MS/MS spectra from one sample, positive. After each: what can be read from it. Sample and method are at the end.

{"spectrum_id": "S1", "precursor": 347.1601, "precursor_charge": "1+", "mz": [287.1387, 241.1338, 259.1439, 243.1493, 183.0654, 178.1227, 146.0602, 329.1490, 214.1226, 305.1488, 169.0760, 285.1591, 242.1176, 128.0342, 172.0759, 171.0916, 269.1279, 216.1025, 283.1429], "RelativeIntensity": [1000, 684, 341, 323, 311, 259, 243, 234, 165, 161, 159, 146, 115, 109, 79, 58, 57, 51, 41], "label": ["C16H19N2O3+", "C15H17N2O+", "C15H19N2O2+", "C15H19N2O+", "C9H11O4+", "C11H16NO+", "C9H8NO+", "C18H21N2O4+", "C14H16NO+", "C16H21N2O4+", "C11H9N2+", "C17H21N2O2+", "C15H16NO2+", "C5H6NO3+", "C11H10NO+", "C11H11N2+", "C16H17N2O2+", "C13H14NO2+", ""]}
Assignment: C18H23N2O5+; most likely C18H22N2O5 as [M+H]+. No structure assigned. Confidence 0.96. It comes off at 2.8 min.

{"spectrum_id": "S2", "precursor": 481.2451, "precursor_charge": "1+", "mz": [136.0758, 249.1598, 86.0966, 188.0706, 205.0973, 277.1543, 120.0808, 159.0918, 89.0599, 141.1021, 169.0967, 146.0605, 213.1242, 318.1805], "RelativeIntensity": [1000, 850, 501, 415, 223, 216, 84, 82, 55, 51, 47, 47, 41, 40], "label": ["C8H10NO+", "C14H21N2O2+", "C5H12N+", "C11H10NO2+", "C11H13N2O2+", "C15H21N2O3+", "C8H10N+", "C10H11N2+", "", "C7H13N2O+", "C8H13N2O2+", "C9H8NO+", "C10H17N2O3+", "C17H24N3O3+"]}
Assignment: C26H33N4O5+; most likely C26H32N4O5 as [M+H]+. No structure assigned. Class: Polypeptides. Confidence 0.98. It comes off at 2.8 min.
Ranked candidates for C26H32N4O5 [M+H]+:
  0.49 CCC(C)C(NC(=O)C(N)Cc1ccc(O)cc1)C(=O)NC(Cc1c[nH]c2ccccc12)C(=O)O
  0.06 CC(C)CC(NC(=O)C(N)Cc1ccc(O)cc1)C(=O)NC(Cc1c[nH]c2ccccc12)C(=O)O
  0.45 not listed

{"spectrum_id": "S3", "precursor": 429.3083, "precursor_charge": "1+", "mz": [86.0966, 185.1285, 157.1337, 245.1860, 298.2119, 199.1807, 253.1912], "RelativeIntensity": [1000, 445, 304, 288, 96, 49, 48], "label": ["C5H12N+", "C9H17N2O2+", "C8H17N2O+", "C12H25N2O3+", "C15H28N3O3+", "C11H23N2O+", "C14H25N2O2+"]}
Assignment: C21H41N4O5+; most likely C21H40N4O5 as [M+H]+. No structure assigned. Confidence 0.98. It comes off at 2.8 min.

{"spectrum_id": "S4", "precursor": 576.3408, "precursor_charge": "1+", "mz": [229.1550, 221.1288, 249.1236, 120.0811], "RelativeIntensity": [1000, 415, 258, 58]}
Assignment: Not annotated. It comes off at 2.9 min.

{"spectrum_id": "S5", "precursor": 530.2975, "precursor_charge": "1+", "mz": [229.1549, 155.0816, 127.0867, 120.0809, 86.0966, 530.3015, 302.1499, 376.2240, 284.1396], "RelativeIntensity": [1000, 296, 244, 96, 80, 79, 72, 55, 52], "label": ["C11H21N2O3+", "C7H11N2O2+", "C6H11N2O+", "C8H10N+", "C5H12N+", "C27H40N5O6+ (precursor)", "C16H20N3O3+", "C20H30N3O4+", "C16H18N3O2+"]}
Assignment: C27H40N5O6+; most likely C27H39N5O6 as [M+H]+. No structure assigned. Confidence 0.97. It comes off at 2.9 min.
Ranked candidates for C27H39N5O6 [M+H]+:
  0.49 CCC(C)C(NC(=O)C1CCCN1C(=O)C(Cc1ccccc1)NC(=O)C1CCCN1C(=O)CN)C(=O)O
  0.21 CC(C)CC(NC(=O)C1CCCN1C(=O)C(Cc1ccccc1)NC(=O)C1CCCN1C(=O)CN)C(=O)O
  0.30 not listed

{"spectrum_id": "S6", "precursor": 222.0765, "precursor_charge": "1+", "mz": [222.0764, 176.0707, 148.0758, 120.0444, 204.1021, 131.0492, 121.0283], "RelativeIntensity": [1000, 471, 126, 74, 56, 33, 20], "label": ["C11H12NO4+ (precursor)", "C10H10NO2+", "C9H10NO+", "C7H6NO+", "", "C9H7O+", "C7H5O2+"]}
Assignment: C11H12NO4+; most likely C11H11NO4 as [M+H]+. No structure assigned. Confidence 0.90. It comes off at 2.9 min.
Ranked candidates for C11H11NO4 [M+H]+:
  0.16 1-(4-hydroxyphenyl)-5-oxopyrrolidine-2-carboxylic acid, O=C(O)C1CCC(=O)N1c1ccc(O)cc1
  0.07 O=C(O)C1CCC(=O)N1c1ccccc1O (in silico)
  0.77 not listed

{"spectrum_id": "S7", "precursor": 340.1870, "precursor_charge": "1+", "mz": [243.1340, 197.1286, 340.1862, 138.0915, 98.0602, 199.1078, 297.1804, 323.1605, 158.1177, 131.0705, 141.1389, 86.0966, 169.1337, 295.1650, 253.1542, 181.0976, 86.0602], "RelativeIntensity": [1000, 559, 371, 244, 159, 150, 120, 95, 82, 75, 74, 72, 72, 61, 60, 51, 49], "label": ["C11H19N2O4+", "C10H17N2O2+", "C16H26N3O5+ (precursor)", "C8H12NO+", "C5H8NO+", "C9H15N2O3+", "C15H25N2O4+", "C16H23N2O5+", "C8H16NO2+", "C6H11O3+", "C8H17N2+", "C5H12N+", "C9H17N2O+", "C15H23N2O4+", "C13H21N2O3+", "C9H13N2O2+", "C4H8NO+"]}
Assignment: The ion is C16H26N3O5+. Confidence 0.95. It comes off at 2.9 min.

{"spectrum_id": "S8", "precursor": 239.1644, "precursor_charge": "1+", "mz": [141.0547, 115.0391, 123.0442, 95.0856, 119.0857, 95.0492, 239.1640, 129.0548, 165.0912, 93.0700, 81.0702, 175.1484, 109.1012, 107.0857, 135.1168, 147.0806, 133.1013, 137.0962, 149.1326, 183.1007, 91.0543, 105.0700, 221.1538], "RelativeIntensity": [1000, 392, 278, 252, 205, 193, 139, 138, 115, 101, 90, 82, 79, 67, 62, 55, 52, 48, 47, 46, 45, 45, 43], "label": ["C7H9O3+", "C5H7O3+", "C7H7O2+", "C7H11+", "C9H11+", "C6H7O+", "C14H23O3+ (precursor)", "C6H9O3+", "C10H13O2+", "C7H9+", "C6H9+", "C13H19+", "C8H13+", "C8H11+", "C10H15+", "", "C10H13+", "C9H13O+", "C11H17+", "", "C7H7+", "C8H9+", "C14H21O2+"]}
Assignment: The ion is C14H23O3+. Confidence 1.00. It comes off at 2.9 min.

{"spectrum_id": "S9", "precursor": 540.3790, "precursor_charge": "1+", "mz": [215.1394, 229.1550, 213.1601, 86.0966, 185.1651, 169.1337, 199.1449, 197.1286, 328.2225, 195.1133, 312.2267, 139.1232, 171.1495, 167.1185, 540.3824], "RelativeIntensity": [1000, 501, 372, 339, 281, 170, 144, 143, 114, 114, 107, 71, 68, 54, 54], "label": ["C10H19N2O3+", "C11H21N2O3+", "C11H21N2O2+", "C5H12N+", "C10H21N2O+", "C9H17N2O+", "C10H19N2O2+", "C10H17N2O2+", "C16H30N3O4+", "C10H15N2O2+", "", "C8H15N2+", "C9H19N2O+", "C9H15N2O+", ""]}
Assignment: C27H50N5O6+; most likely C27H49N5O6 as [M+H]+. No structure assigned. Confidence 0.94. It comes off at 2.9 min.

{"spectrum_id": "S10", "precursor": 459.3194, "precursor_charge": "1+", "mz": [86.0966, 245.1859, 187.1447, 197.1286, 215.1398, 310.2123, 142.1228, 316.1436], "RelativeIntensity": [1000, 309, 222, 161, 158, 143, 67, 44], "label": ["C5H12N+", "C12H25N2O3+", "C9H19N2O2+", "C10H17N2O2+", "C10H19N2O3+", "C16H28N3O3+", "C8H16NO+", ""]}
Assignment: C22H43N4O6+; most likely C22H42N4O6 as [M+H]+. No structure assigned. Confidence 0.97. It comes off at 2.9 min.

{"spectrum_id": "S11", "precursor": 282.1698, "precursor_charge": "1+", "mz": [246.1490, 264.1594, 247.1329, 282.1695, 265.1434, 229.1226, 219.1381, 201.1274, 159.1171, 187.1119, 121.0286, 205.1227, 107.0857, 173.1325, 222.0763, 125.0962, 157.1014, 189.0914, 143.0856, 177.1275, 183.1168, 121.1013, 185.0963, 218.1543, 138.0550, 95.0855, 162.0764, 176.0705, 228.1385, 169.1013, 236.1292, 190.1226, 119.0857, 102.0550, 123.0806, 140.0707], "RelativeIntensity": [1000, 823, 650, 340, 308, 298, 267, 194, 175, 172, 144, 141, 130, 122, 118, 98, 95, 90, 85, 81, 77, 75, 73, 70, 68, 60, 58, 56, 53, 52, 51, 51, 50, 41, 41, 40], "label": ["C15H20NO2+", "C15H22NO3+", "C15H19O3+", "C15H24NO4+ (precursor)", "C15H21O4+", "C15H17O2+", "C14H19O2+", "C14H17O+", "C12H15+", "C13H15O+", "C7H5O2+", "C13H17O2+", "C8H11+", "C13H17+", "", "C8H13O+ (piece *C1CC(C)CC(C)C1=O)", "C12H13+", "C12H13O2+", "C11H11+", "C12H17O+", "C14H15+", "C9H13+", "C13H13O+", "C14H20NO+", "C7H8NO2+", "C7H11+", "", "", "C15H18NO+", "C13H13+", "", "", "C9H11+", "", "C8H11O+", "C7H10NO2+"]}
Assignment: [M+H]+ of Cycloheximide (C15H23NO4); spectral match. CC1CC(C)C(=O)C(C(O)CC2CC(=O)NC(=O)C2)C1. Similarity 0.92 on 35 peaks. It comes off at 2.9 min.

{"spectrum_id": "S12", "precursor": 398.1718, "precursor_charge": "1+", "mz": [227.1183, 255.1129, 283.1076, 89.0599, 133.0860, 130.0652, 398.1688, 177.1124], "RelativeIntensity": [1000, 1000, 294, 201, 121, 88, 78, 60], "label": ["C14H15N2O+", "C15H15N2O2+", "C16H15N2O3+", "", "", "C9H8N+", "C21H24N3O5+ (precursor)", ""]}
Assignment: C21H24N3O5+; most likely C21H23N3O5 as [M+H]+. No structure assigned. Confidence 0.93. It comes off at 2.9 min.

{"spectrum_id": "S13", "precursor": 299.1963, "precursor_charge": "1+", "mz": [282.1698, 264.1594, 246.1489, 247.1329, 265.1435, 116.0707, 219.1384, 229.1219, 201.1279, 116.0532, 299.1978, 205.1226, 187.1123, 86.0967, 159.1174, 140.1068, 107.0854, 121.1013, 140.0705], "RelativeIntensity": [1000, 797, 614, 344, 212, 190, 127, 126, 75, 72, 68, 65, 64, 63, 61, 60, 49, 43, 41], "label": ["C15H24NO4+", "C15H22NO3+", "C15H20NO2+", "", "", "C5H10NO2+", "C14H19O2+", "", "C14H17O+", "", "C15H27N2O4+ (precursor)", "C13H17O2+", "C13H15O+", "C5H12N+", "C12H15+", "C8H14NO+", "C8H11+", "C9H13+", "C7H10NO2+"]}
Assignment: C15H27N2O4+; most likely C15H23NO4 as [M+NH4]+. No structure assigned. Confidence 0.97. It comes off at 2.9 min.
Ranked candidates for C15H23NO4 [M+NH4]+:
  0.09 Cycloheximide, CC1CC(C)C(=O)C(C(O)CC2CC(=O)NC(=O)C2)C1
  0.08 CC1CC(C)C(=O)C(C(O)CC2CCC(=O)NC2=O)C1
  0.83 not listed

{"spectrum_id": "S14", "precursor": 457.3402, "precursor_charge": "1+", "mz": [86.0966, 185.1651, 213.1600, 245.1861, 326.2440, 199.1806, 227.1755], "RelativeIntensity": [1000, 453, 417, 395, 66, 51, 49], "label": ["C5H12N+", "C10H21N2O+", "C11H21N2O2+", "C12H25N2O3+", "C17H32N3O3+", "C11H23N2O+", "C12H23N2O2+"]}
Assignment: C23H45N4O5+; most likely C23H44N4O5 as [M+H]+. No structure assigned. Confidence 0.98. It comes off at 2.9 min.

{"spectrum_id": "S15", "precursor": 344.2548, "precursor_charge": "1+", "mz": [171.1494, 199.1443, 86.0967, 146.1178, 185.1652, 245.1860, 213.1599, 243.0763, 159.0918, 211.1443], "RelativeIntensity": [1000, 403, 306, 244, 232, 106, 99, 69, 66, 52], "label": ["C9H19N2O+", "C10H19N2O2+", "C5H12N+", "C7H16NO2+", "C10H21N2O+", "C12H25N2O3+", "C11H21N2O2+", "", "C10H11N2+", "C11H19N2O2+"]}
Assignment: C17H34N3O4+; most likely C17H33N3O4 as [M+H]+. No structure assigned. Confidence 0.98. It comes off at 2.9 min.

{"spectrum_id": "S16", "precursor": 526.2661, "precursor_charge": "1+", "mz": [129.1024, 262.1187, 177.1024, 205.0974, 333.1921, 120.0809, 166.0865, 361.1878, 315.1815, 157.0975, 231.1494, 265.1546, 508.2555, 259.1442, 316.1652, 286.1544], "RelativeIntensity": [1000, 956, 914, 743, 612, 591, 271, 226, 203, 147, 79, 76, 66, 64, 57, 51], "label": ["C6H13N2O+", "C13H16N3O3+", "C10H13N2O+", "C11H13N2O2+", "C17H25N4O3+", "C8H10N+", "C9H12NO2+", "C18H25N4O4+", "", "C7H13N2O2+", "C14H19N2O+", "C14H21N2O3+", "C27H34N5O5+", "C15H19N2O2+", "C17H22N3O3+", "C16H20N3O2+"]}
Assignment: C27H36N5O6+; most likely C27H35N5O6 as [M+H]+. No structure assigned. Class: Polypeptides. Confidence 1.00. It comes off at 3.0 min.
Ranked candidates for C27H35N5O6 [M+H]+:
  0.18 CC(C)C(NC(=O)CNC(=O)C(Cc1ccccc1)NC(=O)CN)C(=O)NC(Cc1ccccc1)C(=O)O (in silico)
  0.82 not listed

{"spectrum_id": "S17", "precursor": 362.1646, "precursor_charge": "1+", "mz": [181.1225, 199.1331, 143.0705, 125.0963, 122.0272, 125.0599, 135.1168, 164.0378, 146.0273, 107.0857, 118.0324, 163.1119, 362.1633, 83.0494, 137.0962, 81.0702, 76.0220, 86.0967, 153.1274, 97.0651, 316.1559, 85.0650, 93.0700, 243.1592, 121.1014, 344.1509, 97.1013, 109.0650, 109.1014, 79.0546, 95.0857, 86.0603], "RelativeIntensity": [1000, 611, 596, 535, 412, 412, 408, 387, 340, 311, 238, 208, 198, 146, 138, 134, 134, 124, 107, 105, 103, 96, 88, 88, 86, 81, 70, 67, 66, 59, 58, 52], "label": ["C11H17O2+", "C11H19O3+", "C7H11O3+", "C8H13O+", "C3H8NO2S+", "C7H9O2+", "C10H15+", "C5H10NO3S+", "C5H8NO2S+", "C8H11+", "C4H8NOS+", "C11H15O+", "C16H28NO6S+ (precursor)", "C5H7O+", "C9H13O+", "C6H9+", "C2H6NS+", "C5H12N+", "C10H17O+", "C6H9O+", "", "C5H9O+", "C7H9+", "C13H23O4+", "C9H13+", "", "C7H13+", "C7H9O+", "C8H13+", "C6H7+", "C7H11+", "C4H8NO+"]}
Assignment: Formula only (level 4): C14H24O6S, [M+CH3CN+H]+. It comes off at 3.0 min.

{"spectrum_id": "S18", "precursor": 474.2716, "precursor_charge": "1+", "mz": [244.1082, 86.0966, 216.1135, 231.1706, 132.0809, 187.0868, 85.0398, 357.1927, 130.0653, 199.0867, 240.1345, 159.0917], "RelativeIntensity": [1000, 683, 500, 402, 370, 334, 122, 112, 109, 68, 55, 53], "label": ["C13H14N3O2+", "C5H12N+", "C12H14N3O+", "C11H23N2O3+", "C9H10N+", "C11H11N2O+", "C3H5N2O+", "C19H25N4O3+", "C9H8N+", "C12H11N2O+", "C11H18N3O3+", "C10H11N2+"]}
Assignment: C24H36N5O5+; most likely C24H35N5O5 as [M+H]+. No structure assigned. Confidence 0.98. It comes off at 3.0 min.
Ranked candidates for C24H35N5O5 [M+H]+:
  0.10 CC(C)CC(NC(=O)C(Cc1c[nH]c2ccccc12)NC(=O)CN)C(=O)NC(C(=O)O)C(C)C (in silico)
  0.03 CCC(C)C(NC(=O)C(Cc1c[nH]c2ccccc12)NC(=O)CN)C(=O)NC(C(=O)O)C(C)C (in silico)
  0.87 not listed

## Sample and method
Sample origin: Amycolatopsis
Mass spectrometer: Q-Exactive
Preparation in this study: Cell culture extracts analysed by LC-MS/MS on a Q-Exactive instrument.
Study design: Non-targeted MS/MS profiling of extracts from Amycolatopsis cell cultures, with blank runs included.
This injection: material: cell culture extract; method: Q-Exactive LC-MS/MS
Data set: Amycolatopsis Extracts
